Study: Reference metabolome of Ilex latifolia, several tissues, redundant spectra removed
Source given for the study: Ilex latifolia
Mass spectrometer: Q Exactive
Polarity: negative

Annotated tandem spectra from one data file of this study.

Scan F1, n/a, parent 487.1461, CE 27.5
high: 235.0614 [C12H11O5-] 163.0767 [C10H11O2-]. mid: 469.1335 425.1459 [C20H25O10- (CH2O3 lost)] 263.0924 [C14H15O5-] 245.0825 [C14H13O4-] 191.0719 [C11H11O3-] 176.0480 [C10H8O3-•] 175.0400 [C10H7O3-] 161.0461 [C6H9O5-] 149.0610 [C9H9O2-] 148.0532 [C9H8O2-•] 134.0377 [C8H6O2-•] 113.0246 [C5H5O3-] 111.0089 [C5H3O3-] 89.0245 [C3H5O3-] 71.0139 [C3H3O2-] 59.0139 [C2H3O2-].
Assignment: Ion C21H27O13-, likely [M-H]- of C21H28O13; structure open.

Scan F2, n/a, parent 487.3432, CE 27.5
high: 487.3432 [precursor] 443.3533 [C29H47O3- (CO2 lost)]. low: 469.3320 [C30H45O4- (H2O lost)] 444.3582 425.3430 [C29H45O2- (CH2O3 lost)] 399.3650 [C28H47O- (C2O4 lost)] 223.2065 [C15H27O-] 59.0138.
Assignment: Composition C30H47O5-; not identified further.

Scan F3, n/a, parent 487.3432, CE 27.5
high: 469.3325 [C30H45O4- (H2O lost)]. mid: 487.3464 [precursor] 470.3361 467.3172. low: 449.3065.
Assignment: Composition C30H47O5-; not identified further. Likely class: Prenol lipids.

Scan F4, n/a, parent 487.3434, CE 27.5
high: 487.3441 [precursor]. mid: 469.3334 [C30H45O4- (H2O lost)]. low: 470.3376 457.3318 443.3612 439.3214 [C29H43O3- (CH4O2 lost)] 437.3026 427.3221 [C28H43O3- (C2H4O2 lost)] 284.9250 200.1176 101.9083 97.8682 71.0504 [C4H7O-] 59.0140 [C2H3O2-] 57.0345 [C3H5O-].
Assignment: Composition C30H47O5-; not identified further. Likely class: Prenol lipids.

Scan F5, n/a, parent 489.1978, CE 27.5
high: 163.0614 [C6H11O5-] 101.0245 [C4H5O3-] 59.0138 [C2H3O2-]. mid: 429.1736 205.0719 [C8H13O6-] 143.0351 [C6H7O4-] 131.0353 [C5H7O4-] 119.0351 [C4H7O4-] 103.0402 [C4H7O3-] 89.0245 [C3H5O3-] 87.0089 [C3H3O3-] 85.0296 [C4H5O2-] 73.0295 [C3H5O2-] 71.0138 [C3H3O2-]. low: 265.0929 [C10H17O8-] 145.0509 [C6H9O4-] 115.0399 [C5H7O3-] 87.0452 [C4H7O2-].
Assignment: Composition C22H33O12-; not identified further. Likely class: Organooxygen compounds.

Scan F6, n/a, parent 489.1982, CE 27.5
high: 59.0139 [C2H3O2-]. mid: 163.0616 [C6H11O5-] 101.0244 [C4H5O3-] 73.0296 [C3H5O2-] 71.0139 [C3H3O2-]. low: 429.2118 369.1919 [C19H29O7-] 225.1490 205.0720 [C8H13O6-] 191.0562 173.0458 143.0349 119.0351 117.9731 115.0405 103.0403 [C4H7O3-] 89.0246 [C3H5O3-] 85.0296 [C4H5O2-].
Assignment: Composition C22H33O12-; not identified further.

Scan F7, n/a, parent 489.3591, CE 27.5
high: 489.3604 [precursor] 427.3584 [C29H47O2- (CH2O3 lost)]. low: 471.3485 428.3614 425.3449 223.1713 59.0139 [C2H3O2-].
Assignment: Composition C30H49O5-; not identified further.

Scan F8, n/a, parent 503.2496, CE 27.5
high: 503.2505 [precursor] 101.0246 [C4H5O3-] 89.0246 [C3H5O3-] 71.0139 [C3H3O2-] 59.0139 [C2H3O2-]. mid: 371.2072 [C19H31O7-] 209.1551 [C13H21O2-] 191.0565 [C7H11O6-] 161.0456 [C6H9O5-] 149.0457 [C5H9O5-] 139.1131 137.0975 131.0352 [C5H7O4-] 125.0247 [C6H5O3-] 113.0246 [C5H5O3-] 85.0296 [C4H5O2-] 83.0140 [C4H3O2-] 73.0295 [C3H5O2-].
Assignment: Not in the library, but it fragments like a known compound (CC1(C)C2CC=C(COC3OC(COC4OCC(O)(CO)C4O)C(O)C(O)C3O)C1C2) offset by +58.0419 = +C3H6O. Likely C24H40O11, observed as [M-H]-. The scaffold is a hypothesis.

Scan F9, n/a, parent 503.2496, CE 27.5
high: 503.2505 [precursor] 101.0246 [C4H5O3-] 89.0246 [C3H5O3-] 71.0139 [C3H3O2-] 59.0139 [C2H3O2-]. mid: 371.2072 [C19H31O7-] 209.1551 [C13H21O2-] 191.0565 [C7H11O6-] 161.0456 [C6H9O5-] 149.0457 [C5H9O5-] 139.1131 137.0975 131.0352 [C5H7O4-] 125.0247 [C6H5O3-] 113.0246 [C5H5O3-] 85.0296 [C4H5O2-] 83.0140 [C4H3O2-] 73.0295 [C3H5O2-].
Assignment: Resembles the [M-H]- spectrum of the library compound (CC1(C)C2CC=C(COC3OC(COC4OCC(O)(CO)C4O)C(O)C(O)C3O)C1C2, m/z 445.2079); the precursor differs by +C3H6O. Formula C24H40O11, [M-H]-. Treat the relationship as a lead only.

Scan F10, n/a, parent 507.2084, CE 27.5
high: 195.1028 [C11H15O3-] 151.1130 [C10H15O-] 149.0457 [C5H9O5-] 131.0351 [C5H7O4-] 101.0246 [C4H5O3-] 89.0246 [C3H5O3-] 71.0139 [C3H3O2-] 59.0139 [C2H3O2-]. mid: 507.2083 [precursor] 375.2385 [C19H35O7-] 213.1131 [C11H17O4-] 191.0564 [C7H11O6-] 113.0247 [C5H5O3-] 87.0089 [C3H3O3-] 85.0295 [C4H5O2-] 73.0296 [C3H5O2-]. low: 177.0923 [C11H13O2-] 107.0503 [C7H7O-].
Assignment: Composition C22H35O13-; not identified further.

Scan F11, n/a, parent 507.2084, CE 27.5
high: 211.0977 [C11H15O4-] 196.0741 [C10H12O4-•] 181.0507 [C9H9O4-] 59.0138 [C2H3O2-]. mid: 161.0456 [C6H9O5-] 71.0138 [C3H3O2-]. low: 447.1855 235.0822 212.1013 191.0560 [C7H11O6-] 113.0246 101.0245 [C4H5O3-] 89.0245 [C3H5O3-] 85.0296 61.9884.
Assignment: Composition C22H35O13-; not identified further.

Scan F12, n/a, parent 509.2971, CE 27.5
high: 509.2969 [precursor]. mid: 347.2439 [C18H35O6-] 71.0139 [C3H3O2-] 59.0139 [C2H3O2-]. low: 331.2491 [C18H35O5-] 329.2332 [C18H33O5-] 167.1081 [C10H15O2-] 153.1283 [C10H17O-] 143.1080 [C8H15O2-] 119.0352 [C4H7O4-] 113.0973 [C7H13O-] 113.0245 [C5H5O3-] 101.0245 [C4H5O3-] 99.0817 [C6H11O-] 89.0245 [C3H5O3-] 85.0296 [C4H5O2-] 73.0295 [C3H5O2-] 57.0345 [C3H5O-].
Assignment: Composition C24H45O11-; not identified further.

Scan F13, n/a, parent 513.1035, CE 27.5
high: 513.1036 [precursor] 339.0509 [C18H11O7-]. mid: 295.0613 [C17H11O5-] 267.0662 [C16H11O4-] 191.0561 [C7H11O6-] 93.0347 [C6H5O-]. low: 340.0542 321.0411 311.0560 [C17H11O6-] 251.0714 [C16H11O3-] 239.0715 [C15H11O3-] 223.0764 [C15H11O2-] 221.0610 195.0816 173.0455 [C7H9O5-] 161.0246 [C9H5O3-] 96.9601.
Assignment: Ion C25H21O12-, likely [M-H]- of C25H22O12; structure open.

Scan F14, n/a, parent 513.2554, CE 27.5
high: 453.2341 [C20H37O11- (C2H4O2 lost)] 71.0139 [C3H3O2-] 59.0139 [C2H3O2-]. mid: 481.1803 339.0510 321.1917 [C15H29O7-] 191.0563 [C7H11O6-] 173.0454 [C7H9O5-] 131.0357 [C5H7O4-] 113.0247 [C5H5O3-] 101.0245 [C4H5O3-] 89.0246 [C3H5O3-] 85.0295 [C4H5O2-] 82.9542 73.0295 [C3H5O2-]. low: 454.2353 295.0614 161.0459 [C6H9O5-].
Assignment: Ion C22H41O13-, likely [M+CH3COO]- of C20H38O11; structure open.

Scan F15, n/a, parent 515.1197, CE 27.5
high: 515.1201 [precursor] 353.0879 [C16H17O9-] 191.0562 [C7H11O6- quinate] 179.0351 [C9H7O4- caffeate] 173.0456 [C7H9O5-] 135.0454 [C8H7O2-]. mid: 335.0774 [C16H15O8-] 161.0246 [C9H5O3-] 155.0350 [C7H7O4-] 133.0297 [C8H5O2-] 93.0347 [C6H5O-]. low: 354.0923 137.0248 [C7H5O3-] 134.0378 111.0453 [C6H7O2-] 85.0297 [C4H5O2-] 67.0188 [C4H3O-].
Assignment: [M-H]-, C25H24O12, O=C(C=Cc1ccc(O)c(O)c1)OC1CC(O)(C(=O)O)CC(O)C1OC(=O)C=Cc1ccc(O)c(O)c1, 3,4-di-O-caffeoylquinic acid [level 2]

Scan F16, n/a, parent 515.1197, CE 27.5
high: 353.0880 [C16H17O9-] 191.0563 [C7H11O6- quinate] 179.0351 [C9H7O4- caffeate] 173.0456 [C7H9O5-] 135.0454 [C8H7O2-]. mid: 93.0347 [C6H5O-]. low: 515.1223 [precursor] 354.0910 203.0349 [C11H7O4-] 161.0247 [C9H5O3-] 155.0352 [C7H7O4-] 137.0241 [C7H5O3-] 111.0453 [C6H7O2-].
Assignment: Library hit: 3,4-di-O-caffeoylquinic acid; C25H24O12; [M-H]-; O=C(C=Cc1ccc(O)c(O)c1)OC1CC(O)(C(=O)O)CC(O)C1OC(=O)C=Cc1ccc(O)c(O)c1.

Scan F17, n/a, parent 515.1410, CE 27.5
high: 353.0880 [C16H17O9-] 293.0668 [C14H13O7-] 249.0770 [C13H13O5-] 231.0664 [C13H11O4-] 219.0664 [C12H11O4-] 217.0871 [C13H13O3-] 177.0558 [C10H9O3-]. mid: 251.0561 [C12H11O6-] 235.0609 [C12H11O5-] 221.0818 [C12H13O4-] 216.0430 [C12H8O4-•] 204.0430 [C11H8O4-•] 202.0636 [C12H10O3-•] 188.0482 [C11H8O3-•] 173.0606 [C11H9O2-] 162.0323 [C9H6O3-•] 160.0531 [C10H8O2-•] 148.0532 [C9H8O2-•].
Assignment: Ion C22H27O14-, likely [M-H]- of C22H28O14; structure open.

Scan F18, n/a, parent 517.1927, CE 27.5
high: 179.0715 [C10H11O3-]. mid: 164.0480 [C9H8O3-•] 161.0607 [C10H9O2-] 146.0375 [C9H6O2-•] 89.0245 [C3H5O3-] 71.0138 [C3H3O2-] 59.0139 [C2H3O2-]. low: 191.0563 [C7H11O6-] 180.0749 149.0455 133.0507 [C5H9O4-] 101.0244.
Assignment: Composition C23H33O13-; not identified further.

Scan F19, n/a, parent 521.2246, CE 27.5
high: 149.0457 [C5H9O5-] 131.0352 [C5H7O4-] 101.0245 [C4H5O3-] 89.0245 [C3H5O3-] 71.0139 [C3H3O2-] 61.9884 59.0138 [C2H3O2-]. mid: 399.1201 191.0563 [C7H11O6-] 135.0457 [C8H7O2-] 113.0246 [C5H5O3-] 85.0295 [C4H5O2-] 73.0294 [C3H5O2-]. low: 431.1435 395.1548 119.0350 [C4H7O4-] 99.0084 [C4H3O3-] 96.9602.
Assignment: Composition C23H37O13-; not identified further.

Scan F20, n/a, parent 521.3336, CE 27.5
high: 521.3339 [precursor] 71.0139 [C3H3O2-]. mid: 391.2337 [C19H35O8-] 359.2807 [C20H39O5-] 229.1809 [C13H25O3-] 161.0456 [C6H9O5-] 113.0247 [C5H5O3-] 101.0246 [C4H5O3-] 89.0245 [C3H5O3-] 85.0296 [C4H5O2-] 73.0296 [C3H5O2-] 59.0139 [C2H3O2-]. low: 159.0303 [C6H7O5-] 119.0350 [C4H7O4-] 99.0088 [C4H3O3-] 95.0141 [C5H3O2-] 83.0140 [C4H3O2-] 57.0345 [C3H5O-].
Assignment: Composition C26H49O10-; not identified further.

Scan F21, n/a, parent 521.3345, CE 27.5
high: 521.3337 [precursor]. mid: 391.2340 [C19H35O8-] 113.0246 [C5H5O3-] 101.0246 [C4H5O3-] 85.0296 [C4H5O2-] 73.0295 [C3H5O2-] 71.0139 [C3H3O2-] 59.0139 [C2H3O2-]. low: 359.2800 [C20H39O5-] 317.0561 316.0516 229.1810 [C13H25O3-] 161.0457 [C6H9O5-] 99.0089 [C4H3O3-] 93.0710 [C7H9-] 89.0245 [C3H5O3-] 83.0140 [C4H3O2-] 57.0345 [C3H5O-].
Assignment: Composition C26H49O10-; not identified further.

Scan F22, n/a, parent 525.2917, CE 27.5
high: 465.2703 [C22H41O10- (C2H4O2 lost)] 319.2126 [C16H31O6-] 101.0245 [C4H5O3-] 59.0139 [C2H3O2-]. mid: 161.0453 [C6H9O5-] 113.0247 [C5H5O3-] 85.0296 [C4H5O2-] 83.0139 [C4H3O2-] 73.0296 [C3H5O2-] 71.0139 [C3H3O2-]. low: 466.2745 320.2159 99.0088 [C4H3O3-] 89.0246 [C3H5O3-] 55.0187.
Assignment: Composition C24H45O12-; not identified further.

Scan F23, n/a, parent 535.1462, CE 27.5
high: 535.1461 [precursor] 285.1133 [C17H17O4-]. mid: 270.0900 [C16H14O4-•] 257.0818 [C15H13O4-] 242.0586 [C14H10O4-•] 161.0607 [C10H9O2-] 147.0454 [C9H7O2-] 133.0296 [C8H5O2-] 124.0166 122.0375 [C7H6O2-•] 109.0295 [C6H5O2-]. low: 373.0923 329.1032 [C18H17O6-] 286.1168 283.0981 [C17H15O4-] 269.0825 [C16H13O4-] 148.0535 115.0037 [C4H3O4-].
Assignment: Ion C25H27O13-, likely [M-H]- of C25H28O13; structure open.

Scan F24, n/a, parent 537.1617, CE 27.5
high: 429.1038 [C18H21O12-] 153.0195 [C7H5O4-] 152.0116 [C7H4O4-•] 108.0218 [C6H4O2-•] 89.0245 [C3H5O3-] 71.0139 [C3H3O2-] 59.0138 [C2H3O2-]. mid: 243.0665 [C14H11O4-] 149.0456 [C5H9O5-] 135.0090 131.0352 [C5H7O4-] 125.0246 [C6H5O3-] 109.0297 [C6H5O2-] 107.0140 101.0245 [C4H5O3-] 97.0296 [C5H5O2-] 88.9881 [C2HO4-] 69.0346 [C4H5O-].
Assignment: Composition C25H29O13-; not identified further.

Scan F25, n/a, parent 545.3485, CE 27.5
high: 72.9932 [C2HO3-]. mid: 453.3375 [C30H45O3- (C2H4O4 lost)] 91.0038 [C2H3O4-] 59.0139 [C2H3O2-]. low: 545.3550 [precursor].
Assignment: Best ion formula, uncertain: C32H49O7-.

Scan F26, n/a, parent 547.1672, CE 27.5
high: 487.2176 235.0614 [C12H11O5-] 191.0564 [C7H11O6-] 149.0457 [C5H9O5-] 101.0245 [C4H5O3-] 96.9602 89.0245 [C3H5O3-] 71.0139 [C3H3O2-] 59.0139 [C2H3O2-]. mid: 173.0455 [C7H9O5-] 161.0452 [C6H9O5-] 131.0351 [C5H7O4-] 119.0351 [C4H7O4-] 113.0247 [C5H5O3-] 87.0085 [C3H3O3-] 85.0296 [C4H5O2-] 78.9590 73.0297 [C3H5O2-].
Assignment: Best ion formula, uncertain: C23H31O15-.

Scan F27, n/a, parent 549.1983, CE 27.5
high: 387.1452 [C21H23O7-] 181.0508 [C9H9O4-] 166.0272 [C8H6O4-•] 151.0401 [C8H7O3-]. mid: 357.0978 [C19H17O7-] 151.0038 136.0168 [C7H4O3-•] 101.0245 [C4H5O3-] 89.0246 [C3H5O3-] 71.0139 [C3H3O2-] 59.0139 [C2H3O2-]. low: 388.1482 372.1227 191.0561 [C7H11O6-] 137.0244 [C7H5O3-] 113.0247 [C5H5O3-] 96.9601 85.0295 [C4H5O2-].
Assignment: Ion C27H33O12-, likely [M-H]- of C27H34O12; structure open. Likely class: Lignan glycosides.
Chance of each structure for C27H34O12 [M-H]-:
- Eucommin A, COc1cc(C2OCC3C(c4cc(OC)c(OC5OC(CO)C(O)C(O)C5O)c(OC)c4)OCC23)ccc1O: 0.16
- Isoeucommin A, COc1cc(C2OCC3C(c4cc(OC)c(O)c(OC)c4)OCC23)ccc1OC1OC(CO)C(O)C(O)C1O: 0.06
- other: 0.78

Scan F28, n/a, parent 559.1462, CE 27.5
high: 173.0456 [C7H9O5-]. mid: 397.1141 [C18H21O10-] 223.0613 [C11H11O5-] 164.0480 149.0245 [C8H5O3-] 96.9602 93.0347 [C6H5O-] 59.0138 [C2H3O2-]. low: 559.1465 [precursor] 353.0667 [C19H13O7-] 155.0353 [C7H7O4-] 137.0245 [C7H5O3-] 111.0452 [C6H7O2-] 71.0139 [C3H3O2-] 67.0190 61.9883.
Assignment: Ion C27H27O13-, likely [M-H]- of C27H28O13; structure open. Likely class: Organooxygen compounds.
Chance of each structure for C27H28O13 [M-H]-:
- 5-O-caffeoyl-4-O-sinapoylquinic acid, COc1cc(C=CC(=O)OC2C(O)CC(O)(C(=O)O)CC2OC(=O)C=Cc2ccc(O)c(O)c2)cc(OC)c1O: 0.27
- COc1cc(C=CC(=O)OC2CC(O)(C(=O)O)CC(O)C2OC(=O)C=Cc2ccc(O)c(O)c2)cc(OC)c1O (in silico): 0.09
- COc1cc(C=CC(=O)OC2(C(=O)O)CC(O)C(O)C(OC(=O)C=Cc3ccc(O)c(O)c3)C2)cc(OC)c1O: 0.05
- COc1cc(C=CC(=O)OC2CC(O)(C(=O)O)CC(OC(=O)C=Cc3ccc(O)c(O)c3)C2O)cc(OC)c1O (in silico): 0.03
- other: 0.56

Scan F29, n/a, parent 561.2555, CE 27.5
high: 149.0457 [C5H9O5-] 131.0352 [C5H7O4-] 101.0245 [C4H5O3-] 89.0246 [C3H5O3-] 71.0139 [C3H3O2-] 59.0138 [C2H3O2-]. mid: 191.0560 [C7H11O6-] 113.0247 [C5H5O3-] 73.0296 [C3H5O2-]. low: 125.0244 119.0350 [C4H7O4-] 87.0088 [C3H3O3-] 85.0296 [C4H5O2-] 58.0059.
Assignment: Composition C26H41O13-; not identified further.
